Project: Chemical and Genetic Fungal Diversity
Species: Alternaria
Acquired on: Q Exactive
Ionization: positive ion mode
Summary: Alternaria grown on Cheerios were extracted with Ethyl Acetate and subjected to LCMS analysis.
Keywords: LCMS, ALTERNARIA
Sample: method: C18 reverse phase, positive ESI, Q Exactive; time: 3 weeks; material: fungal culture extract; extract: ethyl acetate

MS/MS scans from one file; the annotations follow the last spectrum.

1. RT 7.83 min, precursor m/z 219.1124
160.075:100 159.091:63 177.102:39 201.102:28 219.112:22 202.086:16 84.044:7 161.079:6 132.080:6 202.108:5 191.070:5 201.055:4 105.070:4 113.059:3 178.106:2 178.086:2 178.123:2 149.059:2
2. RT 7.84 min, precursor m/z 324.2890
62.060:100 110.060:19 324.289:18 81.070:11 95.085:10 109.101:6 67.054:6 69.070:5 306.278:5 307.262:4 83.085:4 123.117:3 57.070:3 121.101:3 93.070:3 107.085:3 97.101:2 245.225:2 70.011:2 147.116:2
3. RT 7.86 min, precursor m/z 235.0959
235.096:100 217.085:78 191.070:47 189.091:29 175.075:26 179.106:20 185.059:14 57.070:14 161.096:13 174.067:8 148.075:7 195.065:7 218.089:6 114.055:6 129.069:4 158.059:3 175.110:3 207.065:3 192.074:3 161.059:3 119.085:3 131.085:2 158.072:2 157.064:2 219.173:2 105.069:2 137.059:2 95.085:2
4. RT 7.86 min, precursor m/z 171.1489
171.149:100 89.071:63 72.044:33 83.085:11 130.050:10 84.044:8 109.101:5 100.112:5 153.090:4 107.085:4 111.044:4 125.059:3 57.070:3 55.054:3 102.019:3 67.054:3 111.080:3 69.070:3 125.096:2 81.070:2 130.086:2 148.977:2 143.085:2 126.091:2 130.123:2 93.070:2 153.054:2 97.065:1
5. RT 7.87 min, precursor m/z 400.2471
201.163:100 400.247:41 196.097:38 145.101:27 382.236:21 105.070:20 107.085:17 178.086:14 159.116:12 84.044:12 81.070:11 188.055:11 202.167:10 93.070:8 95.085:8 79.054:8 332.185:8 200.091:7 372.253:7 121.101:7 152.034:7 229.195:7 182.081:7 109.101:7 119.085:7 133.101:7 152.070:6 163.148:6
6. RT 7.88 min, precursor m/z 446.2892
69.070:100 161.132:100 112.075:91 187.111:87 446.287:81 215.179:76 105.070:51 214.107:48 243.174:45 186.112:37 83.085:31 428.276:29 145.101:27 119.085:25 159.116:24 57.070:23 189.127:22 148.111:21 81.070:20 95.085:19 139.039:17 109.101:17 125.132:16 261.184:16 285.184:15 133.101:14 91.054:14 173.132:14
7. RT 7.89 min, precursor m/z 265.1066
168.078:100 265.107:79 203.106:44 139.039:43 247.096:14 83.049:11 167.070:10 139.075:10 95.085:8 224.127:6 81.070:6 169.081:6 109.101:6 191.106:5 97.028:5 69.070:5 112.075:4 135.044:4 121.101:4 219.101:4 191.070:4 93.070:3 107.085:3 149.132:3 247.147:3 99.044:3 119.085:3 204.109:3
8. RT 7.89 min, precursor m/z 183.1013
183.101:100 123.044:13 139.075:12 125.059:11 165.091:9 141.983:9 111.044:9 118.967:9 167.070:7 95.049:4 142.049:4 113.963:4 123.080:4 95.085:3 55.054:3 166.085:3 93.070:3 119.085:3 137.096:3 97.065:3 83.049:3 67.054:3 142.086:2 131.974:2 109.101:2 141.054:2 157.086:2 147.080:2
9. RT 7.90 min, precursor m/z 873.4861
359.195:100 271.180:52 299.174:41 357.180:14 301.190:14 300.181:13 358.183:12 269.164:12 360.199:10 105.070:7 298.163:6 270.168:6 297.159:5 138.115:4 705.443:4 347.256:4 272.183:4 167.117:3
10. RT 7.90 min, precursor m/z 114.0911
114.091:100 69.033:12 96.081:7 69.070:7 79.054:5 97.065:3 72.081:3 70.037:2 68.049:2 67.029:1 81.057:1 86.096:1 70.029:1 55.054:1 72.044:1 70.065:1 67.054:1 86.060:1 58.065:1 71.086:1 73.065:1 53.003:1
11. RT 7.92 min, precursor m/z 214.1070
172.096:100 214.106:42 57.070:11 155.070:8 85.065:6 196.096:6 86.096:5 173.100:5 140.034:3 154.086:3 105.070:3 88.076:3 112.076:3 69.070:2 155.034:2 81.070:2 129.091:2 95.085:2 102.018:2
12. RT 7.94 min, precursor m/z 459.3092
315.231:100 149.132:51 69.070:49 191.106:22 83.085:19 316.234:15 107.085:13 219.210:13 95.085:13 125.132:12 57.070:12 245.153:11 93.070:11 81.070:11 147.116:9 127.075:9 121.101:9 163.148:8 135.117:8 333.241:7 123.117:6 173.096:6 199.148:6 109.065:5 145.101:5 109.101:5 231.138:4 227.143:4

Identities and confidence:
1 (219.1124): Level 3: related to the [M+H]+ ion of C5:0 Serotonin, CCCCC(=O)NCCc1c[nH]c2ccc(O)cc12, with -C3H6 (-42.0470 Da). (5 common, 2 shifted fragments) Formula C12H14N2O2, [M+H]+. The formula is firmer than the structure.
Assigned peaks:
m/z 219.112 precursor
m/z 202.086 C12H12NO2+ (NH3 lost)
m/z 201.102 C12H13N2O+ (H2O lost)
m/z 177.102 C10H13N2O+ (C2H2O lost)
m/z 160.075 C10H10NO+ (C2H5NO lost)
m/z 159.091 C10H11N2+ (C2H4O2 lost)
m/z 132.080 C9H10N+ (C3H5NO2 lost)
2 (324.2890): [M+H]+ of NAE 18:2, C20H37NO2. (p = 0.97).
Assigned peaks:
m/z 324.289 precursor
m/z 307.262 C20H35O2+ (NH3 lost)
m/z 306.278 C20H36NO+ (H2O lost)
m/z 110.060 C6H8NO+
m/z 109.101 C8H13+
m/z 95.085 C7H11+
m/z 83.085 C6H11+
m/z 81.070 C6H9+
m/z 69.070 C5H9+
m/z 67.054 C5H7+
m/z 62.060 C2H8NO+
3 (235.0959): Ion C13H15O4+, likely [M+H]+ of C13H14O4; structure open. (p = 0.83).
Assigned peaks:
m/z 235.096 precursor
m/z 217.085 C13H13O3+ (H2O lost)
m/z 207.065 C11H11O4+ (C2H4 lost)
m/z 195.065 C10H11O4+ (C3H4 lost)
m/z 191.070 C11H11O3+ (C2H4O lost)
m/z 189.091 C12H13O2+ (CH2O2 lost)
m/z 185.059 C12H9O2+ (CH6O2 lost)
m/z 179.106 C11H15O2+ (C2O2 lost)
m/z 175.075 C11H11O2+ (C2H4O2 lost)
m/z 174.067 C11H10O2+•
m/z 161.096 C11H13O+ (C2H2O3 lost)
m/z 129.069 C10H9+ (C3H6O4 lost)
m/z 57.070 C4H9+ (C9H6O4 lost)
4 (171.1489): Ion C9H19N2O+, likely [M+H]+ of C9H18N2O; structure open.
Assigned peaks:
m/z 171.149 precursor
m/z 111.080 C7H11O+ (C2H8N2 lost)
m/z 109.101 C8H13+ (CH6N2O lost)
m/z 107.085 C8H11+ (CH8N2O lost)
m/z 100.112 C6H14N+ (C3H5NO lost)
m/z 89.071 C3H9N2O+ (C6H10 lost)
m/z 84.044 C4H6NO+ (C5H13N lost)
m/z 83.085 C6H11+ (C3H8N2O lost)
m/z 72.044 C3H6NO+ (C6H13N lost)
m/z 69.070 C5H9+ (C4H10N2O lost)
m/z 67.054 C5H7+ (C4H12N2O lost)
m/z 57.070 C4H9+ (C5H10N2O lost)
m/z 55.054 C4H7+ (C5H12N2O lost)
Chance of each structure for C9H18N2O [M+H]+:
3-Cyclohexyl-1,1-dimethylurea, CN(C)C(=O)NC1CCCCC1, p=0.14
something else, p=0.86
5 (400.2471): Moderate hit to Altersetin, CC=CC=CC1C=CC2CC(C)CCC2C1(C)C(O)=C1C(=O)C(C(C)O)N=C1O; C24H33NO4 as [M+H]+. The formula is firmer than the structure. Alternative with the same formula: CC=CC=CC1C=CC2CC(C)CCC2C1(C)C(=O)c1c(O)[nH]c(C(C)O)c1O.
Assigned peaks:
m/z 400.247 precursor
m/z 382.236 C24H32NO3+ (H2O lost)
m/z 332.185 C19H26NO4+ (C5H8 lost)
m/z 201.163 C15H21+ (C9H13NO4 lost)
m/z 196.097 C10H14NO3+
m/z 182.081 C9H12NO3+
m/z 178.086 C10H12NO2+
m/z 163.148 C12H19+
m/z 159.116 C12H15+
m/z 152.070 C8H10NO2+
m/z 152.034 C7H6NO3+
m/z 145.101 C11H13+
m/z 133.101 C10H13+
m/z 121.101 C9H13+
m/z 119.085 C9H11+
m/z 109.101 C8H13+
m/z 107.085 C8H11+
m/z 105.070 C8H9+
m/z 95.085 C7H11+
m/z 93.070 C7H9+
m/z 84.044 C4H6NO+
m/z 81.070 C6H9+
m/z 79.054 C6H7+
6 (446.2892): The ion is C26H40NO5+.
Assigned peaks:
m/z 446.287 precursor
m/z 285.184 C19H25O2+ (C7H15NO3 lost)
m/z 261.184 C17H25O2+ (C9H15NO3 lost)
m/z 243.174 C17H23O+
m/z 215.179 C16H23+
m/z 214.107 C10H16NO4+
m/z 189.127 C13H17O+
m/z 187.111 C13H15O+
m/z 186.112 C9H16NO3+
m/z 173.132 C13H17+
m/z 161.132 C12H17+
m/z 159.116 C12H15+
m/z 148.111 C10H14N+
m/z 145.101 C11H13+
m/z 139.039 C7H7O3+
m/z 133.101 C10H13+
m/z 125.132 C9H17+
m/z 119.085 C9H11+
m/z 112.075 C6H10NO+
m/z 109.101 C8H13+
m/z 105.070 C8H9+
m/z 95.085 C7H11+
m/z 91.054 C7H7+
m/z 83.085 C6H11+
m/z 81.070 C6H9+
m/z 69.070 C5H9+
m/z 57.070 C4H9+
7 (265.1066): The ion is C14H17O5+. (p = 1.00).
Assigned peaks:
m/z 265.107 precursor
m/z 247.096 C14H15O4+ (H2O lost)
m/z 219.101 C13H15O3+ (CH2O2 lost)
m/z 203.106 C13H15O2+ (CH2O3 lost)
m/z 191.106 C12H15O2+ (C2H2O3 lost)
m/z 168.078 C9H12O3+•
m/z 167.070 C9H11O3+ (C5H6O2 lost)
m/z 139.075 C8H11O2+ (C6H6O3 lost)
m/z 139.039 C7H7O3+ (C7H10O2 lost)
m/z 135.044 C8H7O2+ (C6H10O3 lost)
m/z 121.101 C9H13+ (C5H4O5 lost)
m/z 109.101 C8H13+ (C6H4O5 lost)
m/z 97.028 C5H5O2+ (C9H12O3 lost)
m/z 95.085 C7H11+ (C7H6O5 lost)
m/z 83.049 C5H7O+ (C9H10O4 lost)
m/z 81.070 C6H9+ (C8H8O5 lost)
m/z 69.070 C5H9+ (C9H8O5 lost)
8 (183.1013): Ion C10H15O3+, likely [M+H]+ of C10H14O3; structure open. (p = 0.82).
Assigned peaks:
m/z 183.101 precursor
m/z 167.070 C9H11O3+ (CH4 lost)
m/z 165.091 C10H13O2+ (H2O lost)
m/z 157.086 C8H13O3+ (C2H2 lost)
m/z 147.080 C10H11O+ (2 H2O lost)
m/z 141.054 C7H9O3+ (C3H6 lost)
m/z 139.075 C8H11O2+ (C2H4O lost)
m/z 137.096 C9H13O+ (CH2O2 lost)
m/z 125.059 C7H9O2+ (C3H6O lost)
m/z 123.080 C8H11O+ (C2H4O2 lost)
m/z 123.044 C7H7O2+ (C3H8O lost)
m/z 119.085 C9H11+ (CH2O2 + H2O lost)
m/z 111.044 C6H7O2+ (C4H8O lost)
m/z 109.101 C8H13+ (C2H2O3 lost)
m/z 97.065 C6H9O+ (C4H6O2 lost)
m/z 95.085 C7H11+ (C3H4O3 lost)
m/z 95.049 C6H7O+ (C4H8O2 lost)
m/z 93.070 C7H9+ (C3H6O3 lost)
m/z 83.049 C5H7O+ (C5H8O2 lost)
m/z 67.054 C5H7+ (C5H8O3 lost)
m/z 55.054 C4H7+ (C6H8O3 lost)
9 (873.4861): Unassigned.
10 (114.0911): The ion is C6H12NO+.
Assigned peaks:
m/z 114.091 precursor
m/z 97.065 C6H9O+ (NH3 lost)
m/z 96.081 C6H10N+ (H2O lost)
m/z 86.096 C5H12N+ (CO lost)
m/z 86.060 C4H8NO+ (C2H4 lost)
m/z 79.054 C6H7+ (H2O + NH3 lost)
m/z 73.065 C4H9O+ (C2H3N lost)
m/z 72.081 C4H10N+ (C2H2O lost)
m/z 72.044 C3H6NO+ (C3H6 lost)
m/z 71.086 C5H11+ (HNCO lost)
m/z 70.065 C4H8N+ (C2H4O lost)
m/z 70.029 C3H4NO+ (C3H8 lost)
m/z 69.070 C5H9+ (CH3NO lost)
m/z 69.033 C4H5O+ (C2H7N lost)
m/z 68.049 C4H6N+ (C2H6O lost)
m/z 67.054 C5H7+ (CH5NO lost)
m/z 58.065 C3H8N+ (C3H4O lost)
m/z 55.054 C4H7+ (C2H5NO lost)
m/z 53.003 C3HO+ (C3H11N lost)
11 (214.1070): The ion is C10H16NO4+. (p = 1.00).
Assigned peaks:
m/z 214.106 precursor
m/z 196.096 C10H14NO3+ (H2O lost)
m/z 172.096 C8H14NO3+ (C2H2O lost)
m/z 155.070 C8H11O3+ (C2H5NO lost)
m/z 86.096 C5H12N+ (C5H4O4 lost)
m/z 85.065 C5H9O+ (C5H7NO3 lost)
m/z 57.070 C4H9+ (C6H7NO4 lost)
12 (459.3092): The ion is C28H43O5+. Class: Prenol lipids.
Assigned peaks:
m/z 333.241 C21H33O3+ (C7H10O2 lost)
m/z 315.231 C21H31O2+ (C7H12O3 lost)
m/z 245.153 C16H21O2+
m/z 231.138 C15H19O2+
m/z 227.143 C16H19O+
m/z 219.210 C16H27+
m/z 199.148 C15H19+
m/z 191.106 C12H15O2+
m/z 173.096 C12H13O+
m/z 163.148 C12H19+
m/z 149.132 C11H17+
m/z 147.116 C11H15+
m/z 145.101 C11H13+
m/z 135.117 C10H15+
m/z 127.075 C7H11O2+
m/z 125.132 C9H17+
m/z 123.117 C9H15+
m/z 121.101 C9H13+
m/z 109.101 C8H13+
m/z 109.065 C7H9O+
m/z 107.085 C8H11+
m/z 95.085 C7H11+
m/z 93.070 C7H9+
m/z 83.085 C6H11+
m/z 81.070 C6H9+
m/z 69.070 C5H9+
m/z 57.070 C4H9+
